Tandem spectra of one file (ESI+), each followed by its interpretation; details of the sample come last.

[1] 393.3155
strong (>30%): 393.3153 [precursor]
medium (5-30%): 81.0701 [C6H9+] 83.0857 [C6H11+] 95.0856 [C7H11+] 105.0700 [C8H9+] 107.0856 [C8H11+] 145.1013 [C11H13+] 157.1014 [C12H13+] 175.1118 [C12H15O+] 375.3058 [C28H39+ loss of H2O]
The ion is C28H41O+. Likely class: Steroids and steroid derivatives. RT = 10.9 min

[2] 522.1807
strong (>30%): 128.0529 [C6H10NS+] 143.0605 [C9H7N2+] 174.0585 [C7H12NO2S+] 189.0660 [C10H9N2O2+] 191.0850 217.0611 304.1077
medium (5-30%): 100.0394 [C4H6NO2+] 331.1187 [C19H15N4O2+] 337.2735
C26H28N5O5S+; most likely C26H27N5O5S as [M+H]+. No structure assigned. RT = 11.0 min

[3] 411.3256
strong (>30%): 81.0701 [C6H9+] 83.0856 [C6H11+] 95.0856 [C7H11+] 105.0700 [C8H9+] 107.0855 [C8H11+] 145.1013 [C11H13+] 147.1170 [C11H15+] 157.1014 [C12H13+] 393.3160 [C28H41O+ loss of H2O] 411.3257 [precursor]
The ion is C28H43O2+. Likely class: Steroids and steroid derivatives. RT = 11.0 min

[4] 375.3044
strong (>30%): 375.3048 [precursor]
medium (5-30%): 81.0701 [C6H9+] 83.0858 [C6H11+] 123.1168 [C9H15+] 155.0856 [C12H11+] 157.1015 [C12H13+] 197.1326 [C15H17+] 235.1485 [C18H19+] 249.1639 [C19H21+] 250.1715 [C19H22+•]
The ion is C28H39+. RT = 11.0 min

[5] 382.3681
strong (>30%): 338.3418 [C22H44NO+ loss of C2H4O] 382.3684 [precursor]
medium (5-30%): 86.0602 [C4H8NO+] 310.3463 [C21H44N+ loss of C3H4O2]
weak (<5%): 71.0858 72.0447 [C3H6NO+] 83.0857 [C6H11+] 97.1013 [C7H13+] 130.0863
The ion is C24H48NO2+. RT = 11.0 min

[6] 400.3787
strong (>30%): 338.3417 [C22H44NO+ loss of C2H6O2] 382.3684 [C24H48NO2+ loss of H2O]
medium (5-30%): 86.0602 [C4H8NO+] 130.0864 [C6H12NO2+] 310.3463 [C21H44N+ loss of C3H6O3]
weak (<5%): 72.0447 83.0857 [C6H11+] 97.1012 [C7H13+] 104.0708 400.3792 [precursor]
C24H50NO3+; most likely C24H49NO3 as [M+H]+. No structure assigned. RT = 11.0 min

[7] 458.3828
strong (>30%): 296.3308 [C20H42N+] 440.3737 [C26H50NO4+ loss of H2O] 458.3855 [precursor]
medium (5-30%): 97.1012 [C7H13+] 106.0652 [C7H8N+] 114.0373 117.0547 [C5H9O3+] 160.0429 314.3412 [C20H44NO+] 366.3372 [C23H44NO2+ loss of C3H8O3]
The ion is C26H52NO5+. RT = 11.0 min

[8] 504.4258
strong (>30%): 324.3623 [C22H46N+] 366.3733 [C24H48NO+] 468.4048 [C28H54NO4+ loss of 2 H2O] 486.4156 [C28H56NO5+ loss of H2O] 504.4317 [precursor]
medium (5-30%): 86.0586 97.0268 144.0636 408.3845 [C26H50NO2+ loss of C2H8O4] 450.3941 [C28H52NO3+ loss of 3 H2O]
C28H58NO6+; most likely C28H57NO6 as [M+H]+. No structure assigned. RT = 11.1 min.
Possible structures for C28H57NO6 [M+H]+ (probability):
  CCCCCCCCCCCCCCCCCCCC(O)C(C)NC(C=O)C(O)C(O)C(O)CO (in silico): 0.10
  CCCCCCCCCCCCCCCCCCCCC(O)CNC(C=O)C(O)C(O)C(O)CO (in silico): 0.03
  other: 0.87

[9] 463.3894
strong (>30%): 149.0711 [C8H9N2O+] 167.0817 [C8H11N2O2+] 463.3897 [precursor]
medium (5-30%): 121.0761 [C7H9N2+]
weak (<5%): 83.0858
Tentative composition C28H51N2O3+. RT = 11.1 min

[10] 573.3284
strong (>30%): 72.0811 [C4H10N+] 148.0758 [C9H10NO+] 290.1748 [C17H24NO3+]
medium (5-30%): 129.1023 [C6H13N2O+] 160.0759 [C10H10NO+] 272.1644 [C17H22NO2+] 302.1748 [C18H24NO3+] 375.1916 [C20H27N2O5+] 389.2439 [C22H33N2O4+] 474.2600 [C25H36N3O6+ loss of C5H9NO]
C30H45N4O7+; most likely C30H44N4O7 as [M+H]+. No structure assigned. Likely class: Carboxylic acids and derivatives. RT = 11.2 min

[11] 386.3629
strong (>30%): 90.0551 [C3H8NO2+] 368.3528 [C23H46NO2+ loss of H2O] 386.3633 [precursor]
medium (5-30%): 70.0656 [C4H8N+] 83.0857 [C6H11+] 97.1013 [C7H13+] 116.0707 [C5H10NO2+] 308.3307 [C21H42N+ loss of C2H6O3]
weak (<5%): 71.0859 [C5H11+] 84.0809
C23H48NO3+; most likely C23H47NO3 as [M+H]+. No structure assigned. Likely class: Carboxylic acids and derivatives. RT = 11.2 min

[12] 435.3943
strong (>30%): 139.0867 [C7H11N2O+] 435.3949 [precursor]
medium (5-30%): 84.0809 [C5H10N+] 96.0683 111.0805 [C7H11O+] 121.0761 [C7H9N2+] 194.1541 [C12H20NO+]
weak (<5%): 83.0857 95.0604 222.1490
Best formula C27H50N2O2 as [M+H]+; not identified further. RT = 11.2 min

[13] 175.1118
strong (>30%): 133.0649 [C9H9O+ loss of C3H6] 157.1014 [C12H13+ loss of H2O] 175.1119 [precursor]
medium (5-30%): 91.0543 [C7H7+ loss of C5H8O] 105.0699 [C8H9+ loss of C4H6O] 119.0493 [C8H7O+ loss of C4H8] 119.0857 [C9H11+ loss of C3H4O] 121.0648 [C8H9O+ loss of C4H6] 137.0599 142.0778 [C11H10+•]
The ion is C12H15O+. RT = 11.2 min

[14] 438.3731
strong (>30%): 100.0757 [C5H10NO+] 438.3722 [precursor]
medium (5-30%): 72.0811 [C4H10N+] 82.0653 [C5H8N+] 377.3204 [C28H41+ loss of C2H7NO]
weak (<5%): 80.0497 [C5H6N+] 81.0700 83.0856 [C6H11+] 251.1792 263.0812
Best formula C30H47NO as [M+H]+; not identified further. RT = 11.2 min

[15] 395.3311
strong (>30%): 395.3310 [precursor]
medium (5-30%): 81.0701 [C6H9+] 83.0857 [C6H11+] 93.0700 [C7H9+] 95.0856 [C7H11+] 107.0856 [C8H11+] 121.0649 [C8H9O+] 121.1012 [C9H13+] 157.1014 [C12H13+] 175.1119 [C12H15O+]
Tentative composition C28H43O+. RT = 11.2 min

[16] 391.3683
strong (>30%): 95.0604 [C5H7N2+] 391.3690 [precursor]
medium (5-30%): 83.0857 [C6H11+] 97.0761 [C5H9N2+] 109.0761 [C6H9N2+] 149.0235
weak (<5%): 71.0859 81.0700 97.1013
Ion C25H47N2O+; neutral C25H46N2O, RDBE 4; structure open. RT = 11.2 min

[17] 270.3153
strong (>30%): 270.3154 [precursor]
medium (5-30%): 71.0859 [C5H11+] 85.1013 [C6H13+]
weak (<5%): 225.1592
The ion is C18H40N+. Likely class: Organonitrogen compounds. RT = 11.2 min

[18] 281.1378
strong (>30%): 107.0856 [C8H11+] 135.0805 [C9H11O+]
medium (5-30%): 83.0493 [C5H7O+] 85.0285 [C4H5O2+] 91.0390 [C3H7O3+] 91.0543 [C7H7+] 111.0441 [C6H7O2+] 119.0857 [C9H11+] 129.0547 [C6H9O3+] 147.0652 [C6H11O4+]
The ion is C15H21O5+. RT = 11.2 min.
Possible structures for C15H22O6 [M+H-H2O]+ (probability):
  Cc1ccc(C2OC(CO)C(O)C(C(O)CO)O2)cc1C: 0.09
  Cc1ccc(C2OCC(O)C(C(O)C(O)CO)O2)c(C)c1: 0.05
  other: 0.86

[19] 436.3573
strong (>30%): 436.3576 [precursor]
medium (5-30%): 296.2003 [C20H26NO+] 311.2237 [C21H29NO+•]
weak (<5%): 140.1070 [C8H14NO+] 209.1330 242.1540 [C16H20NO+] 257.1772 [C17H23NO+•] 284.2010 [C19H26NO+] 285.2083 310.2161 [C21H28NO+]
Tentative composition C30H46NO+. RT = 11.2 min.
Possible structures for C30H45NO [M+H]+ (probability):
  C=C(CCC(C)C1CCN=C2C3=C(CCC21C)C1(C)C=CC(=O)C(C)(C)C1CC3)C(C)C (in silico): 0.10
  other: 0.90

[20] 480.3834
strong (>30%): 124.0758 [C7H10NO+] 142.0864 [C7H12NO2+] 480.3837 [precursor]
medium (5-30%): 83.0857 [C6H11+] 87.0442 [C4H7O2+] 96.0808 [C6H10N+] 377.3207 [C28H41+]
weak (<5%): 81.0700 [C6H9+] 144.1020 251.1795
The ion is best explained as C32H50NO2+. RT = 11.3 min

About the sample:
Organism: Penicillium
Mass spectrometer: Q Exactive
Material: fungal Mycelia
Time: 1 month
Extract: methanol-water (1:1)
Method: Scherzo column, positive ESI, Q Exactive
Data set: Tomato Endophyte Positive Mode
Accession: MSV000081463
